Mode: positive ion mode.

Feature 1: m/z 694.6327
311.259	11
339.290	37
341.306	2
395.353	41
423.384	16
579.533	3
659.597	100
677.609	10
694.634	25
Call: [M+NH4]+ of DG 40:2, C43H80O5 (rule-based lipid annotation). It comes off at 9.0 min.
Annotated peaks: 694.634: C43H84NO5+ (precursor); 677.609: C43H81O5+ (NH3 lost); 659.597: C43H79O4+ (H2O + NH3 lost); 423.384: C27H51O3+; 395.353: C25H47O3+; 339.290: C21H39O3+; 311.259: C19H35O3+

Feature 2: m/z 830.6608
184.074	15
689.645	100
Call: The ion is C47H93NO8P+. Class: Glycerophospholipids. Confidence 0.99. It comes off at 9.0 min.
Annotated peaks: 689.645: C45H85O4+; 184.074: C5H15NO4P+

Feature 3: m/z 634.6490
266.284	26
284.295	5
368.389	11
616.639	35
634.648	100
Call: The ion is C42H84NO2+. Confidence 1.00. It comes off at 9.1 min.
Annotated peaks: 634.648: C42H84NO2+ (precursor); 616.639: C42H82NO+ (H2O lost); 368.389: C24H50NO+; 284.295: C18H38NO+; 266.284: C18H36N+

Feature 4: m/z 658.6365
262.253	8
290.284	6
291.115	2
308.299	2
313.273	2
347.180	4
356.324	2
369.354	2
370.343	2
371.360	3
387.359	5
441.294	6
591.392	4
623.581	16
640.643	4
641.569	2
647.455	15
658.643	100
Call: Unassigned. It comes off at 9.1 min.

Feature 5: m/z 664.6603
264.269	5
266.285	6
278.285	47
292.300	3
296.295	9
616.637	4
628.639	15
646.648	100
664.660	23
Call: The ion is C43H86NO3+. Class: Sphingolipids. Confidence 1.00. It comes off at 9.1 min.
Annotated peaks: 664.660: C43H86NO3+ (precursor); 646.648: C43H84NO2+ (H2O lost); 628.639: C43H82NO+ (2 H2O lost); 296.295: C19H38NO+; 278.285: C19H36N+; 266.285: C18H36N+; 264.269: C18H34N+

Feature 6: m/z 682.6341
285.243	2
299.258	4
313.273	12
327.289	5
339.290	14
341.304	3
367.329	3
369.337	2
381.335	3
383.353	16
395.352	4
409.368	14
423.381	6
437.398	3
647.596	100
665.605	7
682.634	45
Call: Tentative composition C42H84NO5+. It comes off at 9.1 min.
Annotated peaks: 682.634: C42H84NO5+ (precursor); 665.605: C42H81O5+ (NH3 lost); 647.596: C42H79O4+ (H2O + NH3 lost); 423.381: C27H51O3+; 409.368: C26H49O3+; 395.352: C25H47O3+; 383.353: C24H47O3+; 339.290: C21H39O3+; 327.289: C20H39O3+; 313.273: C19H37O3+; 299.258: C18H35O3+

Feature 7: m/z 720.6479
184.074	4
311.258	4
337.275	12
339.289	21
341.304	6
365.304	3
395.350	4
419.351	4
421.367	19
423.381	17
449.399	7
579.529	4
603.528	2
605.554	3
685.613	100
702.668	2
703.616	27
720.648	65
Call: The ion is C45H86NO5+. Class: Glycerolipids. Confidence 0.99. It comes off at 9.1 min.
Annotated peaks: 720.648: C45H86NO5+ (precursor); 685.613: C45H81O4+ (H2O + NH3 lost); 449.399: C29H53O3+; 423.381: C27H51O3+; 421.367: C27H49O3+; 419.351: C27H47O3+; 341.304: C21H41O3+; 339.289: C21H39O3+; 337.275: C21H37O3+; 311.258: C19H35O3+

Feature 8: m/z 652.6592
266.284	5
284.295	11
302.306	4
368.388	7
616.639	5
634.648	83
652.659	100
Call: Lipid Cer 42:0;O2 (C42H85NO3, [M+H]+), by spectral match. Belongs to ceramide. It comes off at 9.1 min.
Annotated peaks: 652.659: C42H86NO3+ (precursor); 634.648: C42H84NO2+ (H2O lost); 616.639: C42H82NO+ (2 H2O lost); 368.388: C24H50NO+; 302.306: C18H40NO2+; 284.295: C18H38NO+; 266.284: C18H36N+

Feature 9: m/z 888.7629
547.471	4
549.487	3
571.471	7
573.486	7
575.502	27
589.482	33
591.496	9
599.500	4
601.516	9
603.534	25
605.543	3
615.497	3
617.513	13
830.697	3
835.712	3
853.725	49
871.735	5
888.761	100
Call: C55H102NO7+; most likely C55H98O7 as [M+NH4]+. No structure assigned. Class: Glycerolipids. Confidence 0.98. It comes off at 9.2 min.
Annotated peaks: 888.761: C55H102NO7+ (precursor); 871.735: C55H99O7+ (NH3 lost); 853.725: C55H97O6+ (H2O + NH3 lost); 617.513: C39H69O5+; 615.497: C39H67O5+; 603.534: C39H71O4+; 601.516: C39H69O4+; 591.496: C37H67O5+; 589.482: C37H65O5+; 575.502: C37H67O4+; 573.486: C37H65O4+; 571.471: C37H63O4+; 549.487: C35H65O4+; 547.471: C35H63O4+

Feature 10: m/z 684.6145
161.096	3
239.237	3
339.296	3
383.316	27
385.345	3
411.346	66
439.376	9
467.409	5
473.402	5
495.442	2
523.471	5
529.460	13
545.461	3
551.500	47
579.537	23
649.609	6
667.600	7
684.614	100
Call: Lipid: TG 38:0 (C41H78O6, [M+NH4]+). It comes off at 9.2 min.
Annotated peaks: 684.614: C41H82NO6+ (precursor); 579.537: C37H71O4+; 523.471: C33H63O4+; 467.409: C29H55O4+; 439.376: C27H51O4+; 411.346: C25H47O4+; 383.316: C23H43O4+; 161.096: C11H13O+

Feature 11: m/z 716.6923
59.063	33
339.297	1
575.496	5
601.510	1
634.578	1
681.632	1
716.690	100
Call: No confident match or formula. It comes off at 9.3 min.

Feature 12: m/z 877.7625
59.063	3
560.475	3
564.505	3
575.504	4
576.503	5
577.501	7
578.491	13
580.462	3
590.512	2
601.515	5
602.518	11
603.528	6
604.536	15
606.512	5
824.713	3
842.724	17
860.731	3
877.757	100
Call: The ion is C53H101N2O7+. Another ion of the same compound would help confirm this. Confidence 0.92. It comes off at 9.3 min.
Annotated peaks: 877.757: C53H101N2O7+ (precursor); 860.731: C53H98NO7+ (NH3 lost); 842.724: C53H96NO6+ (H2O + NH3 lost); 824.713: C53H94NO5+ (2 H2O + NH3 lost); 606.512: C37H68NO5+; 603.528: C34H71N2O6+; 602.518: C38H68NO4+; 601.515: C34H69N2O6+; 580.462: C34H62NO6+; 577.501: C33H69O7+; 576.503: C36H66NO4+; 575.504: C37H67O4+

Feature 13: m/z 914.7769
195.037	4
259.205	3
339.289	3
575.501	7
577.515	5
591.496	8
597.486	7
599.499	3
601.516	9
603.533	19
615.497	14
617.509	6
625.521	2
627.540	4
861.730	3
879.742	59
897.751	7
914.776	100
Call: Tentative composition C57H104NO7+. It comes off at 9.3 min.
Annotated peaks: 914.776: C57H104NO7+ (precursor); 897.751: C57H101O7+ (NH3 lost); 879.742: C57H99O6+ (H2O + NH3 lost); 861.730: C57H97O5+ (2 H2O + NH3 lost); 615.497: C39H67O5+; 603.533: C39H71O4+; 601.516: C39H69O4+; 597.486: C39H65O4+; 591.496: C37H67O5+; 575.501: C37H67O4+; 339.289: C21H39O3+; 259.205: C18H27O+

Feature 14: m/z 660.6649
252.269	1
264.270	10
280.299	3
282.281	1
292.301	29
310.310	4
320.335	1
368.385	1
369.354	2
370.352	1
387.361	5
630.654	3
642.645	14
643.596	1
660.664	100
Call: The ion is C44H86NO2+. Class: Sphingolipids. Confidence 0.97. It comes off at 9.3 min.
Annotated peaks: 660.664: C44H86NO2+ (precursor); 630.654: C43H84NO+ (CH2O lost); 310.310: C20H40NO+; 292.301: C20H38N+; 282.281: C18H36NO+; 280.299: C19H38N+; 264.270: C18H34N+

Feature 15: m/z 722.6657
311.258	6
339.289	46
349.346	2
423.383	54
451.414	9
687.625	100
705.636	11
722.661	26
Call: Head-group and chain ions give diacylglycerol: DG 18:1_24:1, C45H84O5, [M+NH4]+. It comes off at 9.3 min.
Annotated peaks: 722.661: C45H88NO5+ (precursor); 705.636: C45H85O5+ (NH3 lost); 451.414: C29H55O3+; 423.383: C27H51O3+; 339.289: C21H39O3+; 311.258: C19H35O3+

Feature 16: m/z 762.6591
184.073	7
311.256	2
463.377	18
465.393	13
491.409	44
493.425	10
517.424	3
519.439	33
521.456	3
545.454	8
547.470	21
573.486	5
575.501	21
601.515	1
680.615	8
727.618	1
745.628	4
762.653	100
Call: Lipid: TG 44:3 (C47H84O6, [M+NH4]+). Sum composition; the individual chains are not resolved. It comes off at 9.4 min.
Annotated peaks: 762.653: C47H88NO6+ (precursor); 680.615: C42H82NO5+ (C5H6O lost); 575.501: C37H67O4+; 573.486: C37H65O4+; 547.470: C35H63O4+; 545.454: C35H61O4+; 521.456: C33H61O4+; 519.439: C33H59O4+; 517.424: C33H57O4+; 493.425: C31H57O4+; 491.409: C31H55O4+; 465.393: C29H53O4+; 463.377: C29H51O4+; 311.256: C19H35O3+

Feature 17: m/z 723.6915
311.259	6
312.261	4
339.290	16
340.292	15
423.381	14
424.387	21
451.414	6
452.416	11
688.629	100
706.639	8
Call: Not annotated. It comes off at 9.4 min.

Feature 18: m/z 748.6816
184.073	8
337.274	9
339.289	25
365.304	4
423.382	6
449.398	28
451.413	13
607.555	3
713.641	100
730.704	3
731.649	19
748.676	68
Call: Fragments are those of a diacylglycerol. Mass fits DG 44:3, C47H86O5, as [M+NH4]+. It comes off at 9.4 min.
Annotated peaks: 748.676: C47H90NO5+ (precursor); 713.641: C47H85O4+ (H2O + NH3 lost); 451.413: C29H55O3+; 449.398: C29H53O3+; 423.382: C27H51O3+; 365.304: C23H41O3+; 339.289: C21H39O3+; 337.274: C21H37O3+

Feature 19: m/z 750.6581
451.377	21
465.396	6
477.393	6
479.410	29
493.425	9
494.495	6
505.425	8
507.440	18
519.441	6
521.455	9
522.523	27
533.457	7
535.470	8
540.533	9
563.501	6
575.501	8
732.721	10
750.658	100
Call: The ion is C46H88NO6+. Class: Glycerolipids. Confidence 0.99. It comes off at 9.5 min.
Annotated peaks: 750.658: C46H88NO6+ (precursor); 575.501: C37H67O4+; 563.501: C36H67O4+; 540.533: C34H70NO3+; 535.470: C34H63O4+; 533.457: C34H61O4+; 522.523: C34H68NO2+; 521.455: C33H61O4+; 519.441: C33H59O4+; 507.440: C32H59O4+; 505.425: C32H57O4+; 494.495: C32H64NO2+; 493.425: C31H57O4+; 479.410: C30H55O4+; 477.393: C30H53O4+; 465.396: C29H53O4+; 451.377: C28H51O4+

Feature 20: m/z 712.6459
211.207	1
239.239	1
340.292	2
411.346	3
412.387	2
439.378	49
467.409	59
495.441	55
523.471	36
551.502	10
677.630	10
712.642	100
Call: Level 3: TG 40:0 | C43H82O6 | [M+NH4]+. It comes off at 9.5 min.
Annotated peaks: 712.642: C43H86NO6+ (precursor); 551.502: C35H67O4+; 523.471: C33H63O4+; 495.441: C31H59O4+; 467.409: C29H55O4+; 439.378: C27H51O4+; 411.346: C25H47O4+

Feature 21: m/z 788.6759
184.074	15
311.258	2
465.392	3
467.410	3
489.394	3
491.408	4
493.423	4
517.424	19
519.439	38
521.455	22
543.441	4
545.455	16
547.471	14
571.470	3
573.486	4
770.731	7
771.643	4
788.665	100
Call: Lipid: TG 46:4 (C49H86O6, [M+NH4]+). Only the total of carbons and double bonds is known. It comes off at 9.6 min.
Annotated peaks: 573.486: C37H65O4+; 571.470: C37H63O4+; 547.471: C35H63O4+; 545.455: C35H61O4+; 543.441: C35H59O4+; 521.455: C33H61O4+; 519.439: C33H59O4+; 517.424: C33H57O4+; 493.423: C31H57O4+; 491.408: C31H55O4+; 489.394: C31H53O4+; 467.410: C29H55O4+; 465.392: C29H53O4+; 311.258: C19H35O3+

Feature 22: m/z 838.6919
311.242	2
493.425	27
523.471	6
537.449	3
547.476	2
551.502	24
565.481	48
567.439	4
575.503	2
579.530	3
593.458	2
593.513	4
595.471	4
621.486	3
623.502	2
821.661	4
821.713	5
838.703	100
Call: [M+NH4]+ of TG 50:7, C53H88O6 (rule-based lipid annotation). It comes off at 9.6 min.
Annotated peaks: 838.703: C53H92NO6+ (precursor); 821.661: C53H89O6+ (NH3 lost); 621.486: C41H65O4+; 595.471: C39H63O4+; 593.513: C37H69O5+; 567.439: C37H59O4+; 565.481: C35H65O5+; 551.502: C35H67O4+; 537.449: C33H61O5+; 523.471: C33H63O4+; 493.425: C31H57O4+

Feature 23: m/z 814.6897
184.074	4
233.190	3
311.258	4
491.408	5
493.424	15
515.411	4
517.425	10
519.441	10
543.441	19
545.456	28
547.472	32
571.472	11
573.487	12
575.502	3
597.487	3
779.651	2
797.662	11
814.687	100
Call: Level 3: TG 48:5 | C51H88O6 | [M+NH4]+. It comes off at 9.6 min.
Annotated peaks: 814.687: C51H92NO6+ (precursor); 797.662: C51H89O6+ (NH3 lost); 779.651: C51H87O5+ (H2O + NH3 lost); 597.487: C39H65O4+; 575.502: C37H67O4+; 573.487: C37H65O4+; 571.472: C37H63O4+; 547.472: C35H63O4+; 545.456: C35H61O4+; 543.441: C35H59O4+; 519.441: C33H59O4+; 517.425: C33H57O4+; 515.411: C33H55O4+; 493.424: C31H57O4+; 491.408: C31H55O4+; 311.258: C19H35O3+; 233.190: C16H25O+

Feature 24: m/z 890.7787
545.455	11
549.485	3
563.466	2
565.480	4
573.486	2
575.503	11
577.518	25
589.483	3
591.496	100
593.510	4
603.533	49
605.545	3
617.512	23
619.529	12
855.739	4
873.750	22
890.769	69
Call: Tentative: TG 52:3;O (C55H100O7, [M+NH4]+). Sum composition; the individual chains are not resolved. Belongs to triacylglycerol. It comes off at 9.6 min.
Annotated peaks: 617.512: C39H69O5+; 603.533: C39H71O4+; 591.496: C37H67O5+; 589.483: C37H65O5+; 577.518: C37H69O4+

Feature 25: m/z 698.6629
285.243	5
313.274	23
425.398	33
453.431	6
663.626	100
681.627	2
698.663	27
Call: Level 3: DG 16:0_24:0 | C43H84O5 | [M+NH4]+. It comes off at 9.7 min.
Annotated peaks: 698.663: C43H88NO5+ (precursor); 663.626: C43H83O4+ (H2O + NH3 lost); 453.431: C29H57O3+; 425.398: C27H53O3+; 313.274: C19H37O3+; 285.243: C17H33O3+

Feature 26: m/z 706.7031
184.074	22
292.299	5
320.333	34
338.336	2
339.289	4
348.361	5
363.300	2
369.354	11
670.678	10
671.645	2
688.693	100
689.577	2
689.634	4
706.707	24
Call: C46H92NO3+; most likely C46H91NO3 as [M+H]+. No structure assigned. Class: Sphingolipids. Confidence 0.98. It comes off at 9.7 min.
Annotated peaks: 706.707: C46H92NO3+ (precursor); 688.693: C46H90NO2+ (H2O lost); 369.354: C27H45+; 348.361: C24H46N+; 320.333: C22H42N+; 292.299: C20H38N+

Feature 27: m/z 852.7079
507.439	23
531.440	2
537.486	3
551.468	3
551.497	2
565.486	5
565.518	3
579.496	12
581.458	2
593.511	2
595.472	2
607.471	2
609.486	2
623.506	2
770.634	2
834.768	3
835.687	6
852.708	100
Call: The ion is C54H94NO6+. Class: Glycerolipids. Confidence 0.93. It comes off at 9.7 min.
Annotated peaks: 852.708: C54H94NO6+ (precursor); 835.687: C54H91O6+ (NH3 lost); 770.634: C48H84NO6+ (C6H10 lost); 623.506: C41H67O4+; 609.486: C40H65O4+; 607.471: C40H63O4+; 595.472: C39H63O4+; 593.511: C37H69O5+; 581.458: C38H61O4+; 579.496: C36H67O5+; 565.518: C36H69O4+; 551.468: C34H63O5+; 537.486: C34H65O4+; 531.440: C34H59O4+; 507.439: C32H59O4+

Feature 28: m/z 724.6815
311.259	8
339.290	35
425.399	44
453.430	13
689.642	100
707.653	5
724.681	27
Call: [M+NH4]+ of DG 18:1_24:0, C45H86O5 (rule-based lipid annotation). It comes off at 9.7 min.
Annotated peaks: 724.681: C45H90NO5+ (precursor); 707.653: C45H87O5+ (NH3 lost); 689.642: C45H85O4+ (H2O + NH3 lost); 453.430: C29H57O3+; 425.399: C27H53O3+; 339.290: C21H39O3+; 311.259: C19H35O3+

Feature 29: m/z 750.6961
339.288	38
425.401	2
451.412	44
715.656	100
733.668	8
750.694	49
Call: [M+NH4]+ of DG 18:1_26:1, C47H88O5 (rule-based lipid annotation). Double-bond positions are not determined. It comes off at 9.7 min.
Annotated peaks: 750.694: C47H92NO5+ (precursor); 733.668: C47H89O5+ (NH3 lost); 715.656: C47H87O4+ (H2O + NH3 lost); 451.412: C29H55O3+; 339.288: C21H39O3+

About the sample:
Source: Homo sapiens
Method: positive mode QTOF
Strain: Huh-7
Material: cultured liver cells
Title: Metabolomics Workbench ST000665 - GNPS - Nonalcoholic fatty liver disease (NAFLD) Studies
